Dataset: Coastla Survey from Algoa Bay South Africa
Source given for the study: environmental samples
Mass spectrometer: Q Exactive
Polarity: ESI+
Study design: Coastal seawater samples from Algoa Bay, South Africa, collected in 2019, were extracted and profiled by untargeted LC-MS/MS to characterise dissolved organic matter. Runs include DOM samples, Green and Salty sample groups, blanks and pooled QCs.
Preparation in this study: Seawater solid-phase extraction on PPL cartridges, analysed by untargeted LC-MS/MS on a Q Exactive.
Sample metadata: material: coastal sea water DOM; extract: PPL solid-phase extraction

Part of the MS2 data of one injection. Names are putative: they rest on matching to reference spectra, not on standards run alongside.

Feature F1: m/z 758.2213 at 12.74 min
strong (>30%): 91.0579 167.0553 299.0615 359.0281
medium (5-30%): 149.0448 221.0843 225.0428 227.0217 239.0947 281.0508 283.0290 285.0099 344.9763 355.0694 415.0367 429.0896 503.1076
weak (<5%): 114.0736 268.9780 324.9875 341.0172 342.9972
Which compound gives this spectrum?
No annotation.

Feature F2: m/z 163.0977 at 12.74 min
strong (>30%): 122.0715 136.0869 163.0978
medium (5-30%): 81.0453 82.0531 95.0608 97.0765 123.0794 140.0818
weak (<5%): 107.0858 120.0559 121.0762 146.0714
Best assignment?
Ion formula C8H11N4+; adduct and structure open. Confidence 1.00.

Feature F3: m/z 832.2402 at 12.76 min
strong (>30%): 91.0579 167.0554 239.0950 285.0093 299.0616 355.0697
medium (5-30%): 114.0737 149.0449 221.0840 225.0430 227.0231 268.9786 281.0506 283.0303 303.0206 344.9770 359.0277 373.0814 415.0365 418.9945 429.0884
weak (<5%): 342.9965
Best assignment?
No annotation.

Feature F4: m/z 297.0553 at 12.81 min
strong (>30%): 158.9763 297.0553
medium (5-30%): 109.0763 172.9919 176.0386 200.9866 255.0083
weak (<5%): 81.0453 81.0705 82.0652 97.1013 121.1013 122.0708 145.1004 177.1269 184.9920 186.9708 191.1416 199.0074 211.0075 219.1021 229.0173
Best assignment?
[M+H]+, C14H14Cl2N2O, C(C(OCC=C)c1ccc(Cl)cc1Cl)n1ccnc1, imazalil [level 2]. Belongs to Benzene and substituted derivatives.

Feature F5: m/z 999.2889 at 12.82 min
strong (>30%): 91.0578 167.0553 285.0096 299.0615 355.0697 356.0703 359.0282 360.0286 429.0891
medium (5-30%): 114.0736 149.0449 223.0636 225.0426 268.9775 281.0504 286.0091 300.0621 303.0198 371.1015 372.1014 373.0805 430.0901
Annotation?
No confident match or formula.

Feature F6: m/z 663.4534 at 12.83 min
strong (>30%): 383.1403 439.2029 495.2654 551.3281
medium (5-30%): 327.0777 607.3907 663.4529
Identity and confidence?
Putatively Tris(2,4-di-tert-butylphenyl)phosphate (C42H63O4P, [M+H]+): CC(C)(C)c1ccc(OP(=O)(Oc2ccc(C(C)(C)C)cc2C(C)(C)C)Oc2ccc(C(C)(C)C)cc2C(C)(C)C)c(C(C)(C)C)c1. Class: Organic acids and derivatives > Organic phosphoric acids and derivatives.

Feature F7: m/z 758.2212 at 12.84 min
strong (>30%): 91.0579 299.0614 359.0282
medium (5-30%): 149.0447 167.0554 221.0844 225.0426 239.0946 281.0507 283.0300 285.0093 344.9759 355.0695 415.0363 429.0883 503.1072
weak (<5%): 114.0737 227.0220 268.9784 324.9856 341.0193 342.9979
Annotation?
Unknown.

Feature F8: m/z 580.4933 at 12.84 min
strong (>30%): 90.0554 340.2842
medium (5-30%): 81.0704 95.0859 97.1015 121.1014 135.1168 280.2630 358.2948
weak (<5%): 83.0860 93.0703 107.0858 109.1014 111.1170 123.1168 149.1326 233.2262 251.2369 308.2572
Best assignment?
Ion formula C35H66NO5+; adduct and structure open. Class: Carboxylic acids and derivatives. Confidence 1.00.

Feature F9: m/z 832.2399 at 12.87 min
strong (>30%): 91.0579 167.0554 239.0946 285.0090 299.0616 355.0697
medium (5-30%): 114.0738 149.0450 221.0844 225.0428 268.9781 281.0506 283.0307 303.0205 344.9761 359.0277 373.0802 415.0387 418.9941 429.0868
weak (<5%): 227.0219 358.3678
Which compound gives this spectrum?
No annotation.

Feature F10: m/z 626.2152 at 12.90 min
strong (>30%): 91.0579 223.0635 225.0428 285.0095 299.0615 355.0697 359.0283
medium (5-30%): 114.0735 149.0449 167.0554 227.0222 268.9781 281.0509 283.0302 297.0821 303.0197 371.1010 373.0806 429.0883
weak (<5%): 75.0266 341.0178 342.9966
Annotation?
Unassigned.

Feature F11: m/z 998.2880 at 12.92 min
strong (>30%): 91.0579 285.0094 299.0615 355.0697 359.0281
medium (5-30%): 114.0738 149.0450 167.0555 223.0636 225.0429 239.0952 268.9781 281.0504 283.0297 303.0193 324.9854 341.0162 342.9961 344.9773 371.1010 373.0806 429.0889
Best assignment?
No confident match or formula.

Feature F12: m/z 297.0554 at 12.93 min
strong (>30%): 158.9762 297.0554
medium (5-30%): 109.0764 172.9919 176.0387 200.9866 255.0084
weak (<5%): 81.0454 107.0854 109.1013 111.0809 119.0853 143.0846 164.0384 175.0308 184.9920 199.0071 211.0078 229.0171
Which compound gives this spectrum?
Putatively imazalil (C14H14Cl2N2O, [M+H]+): C=CCOC(Cn1ccnc1)c1ccc(Cl)cc1Cl

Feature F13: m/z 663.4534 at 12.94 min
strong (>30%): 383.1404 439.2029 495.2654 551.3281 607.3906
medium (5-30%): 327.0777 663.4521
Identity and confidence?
C42H63O4P, seen as [M+H]+. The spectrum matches Tris(2,4-di-tert-butylphenyl)phosphate, CC(C)(C)c1ccc(OP(=O)(Oc2ccc(C(C)(C)C)cc2C(C)(C)C)Oc2ccc(C(C)(C)C)cc2C(C)(C)C)c(C(C)(C)C)c1 (MSI level 2).

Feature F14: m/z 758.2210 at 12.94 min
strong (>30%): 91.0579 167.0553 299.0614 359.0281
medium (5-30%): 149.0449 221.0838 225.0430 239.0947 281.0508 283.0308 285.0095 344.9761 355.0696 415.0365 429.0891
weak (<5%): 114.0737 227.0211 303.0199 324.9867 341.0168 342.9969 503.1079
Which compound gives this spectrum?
Not annotated.

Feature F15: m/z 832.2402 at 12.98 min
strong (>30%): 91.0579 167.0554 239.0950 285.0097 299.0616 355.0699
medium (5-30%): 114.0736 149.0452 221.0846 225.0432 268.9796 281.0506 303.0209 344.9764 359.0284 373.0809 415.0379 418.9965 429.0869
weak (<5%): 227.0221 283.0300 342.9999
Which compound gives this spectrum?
Not annotated.

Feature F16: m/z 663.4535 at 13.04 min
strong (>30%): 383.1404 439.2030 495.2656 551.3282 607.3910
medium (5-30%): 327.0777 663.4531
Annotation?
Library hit: Tris(2,4-di-tert-butylphenyl)phosphate; C42H63O4P; [M+H]+; CC(C)(C)c1ccc(OP(=O)(Oc2ccc(C(C)(C)C)cc2C(C)(C)C)Oc2ccc(C(C)(C)C)cc2C(C)(C)C)c(C(C)(C)C)c1.

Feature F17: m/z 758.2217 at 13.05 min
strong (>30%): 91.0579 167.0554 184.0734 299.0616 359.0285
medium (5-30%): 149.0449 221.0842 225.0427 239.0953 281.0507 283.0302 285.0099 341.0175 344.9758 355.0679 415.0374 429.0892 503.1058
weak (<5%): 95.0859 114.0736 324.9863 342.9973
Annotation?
Unknown.

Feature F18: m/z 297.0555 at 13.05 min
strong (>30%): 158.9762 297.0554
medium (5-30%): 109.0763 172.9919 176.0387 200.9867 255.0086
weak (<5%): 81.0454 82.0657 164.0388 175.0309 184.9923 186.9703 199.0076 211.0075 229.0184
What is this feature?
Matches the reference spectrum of imazalil. Formula C14H14Cl2N2O, ion [M+H]+, structure C=CCOC(Cn1ccnc1)c1ccc(Cl)cc1Cl.

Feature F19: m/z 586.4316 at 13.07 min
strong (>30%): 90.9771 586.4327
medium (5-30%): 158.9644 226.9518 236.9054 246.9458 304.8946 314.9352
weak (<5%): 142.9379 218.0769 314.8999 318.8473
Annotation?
Unknown.

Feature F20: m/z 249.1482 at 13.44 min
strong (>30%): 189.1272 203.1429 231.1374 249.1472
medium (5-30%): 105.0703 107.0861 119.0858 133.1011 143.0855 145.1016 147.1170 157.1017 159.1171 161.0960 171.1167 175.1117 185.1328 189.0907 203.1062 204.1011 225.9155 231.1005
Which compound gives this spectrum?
C15H20O3, [M+H]+: parthenolide or an isomer (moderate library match). O1C(=O)C(=C)C2CCC(C)=CCCC3(C)OC3C12 The isomer Damsin (C=C1C(=O)OC2C1CCC(C)C1CCC(=O)C12C) fits about as well. Class: Lipids and lipid-like molecules / Prenol lipids.
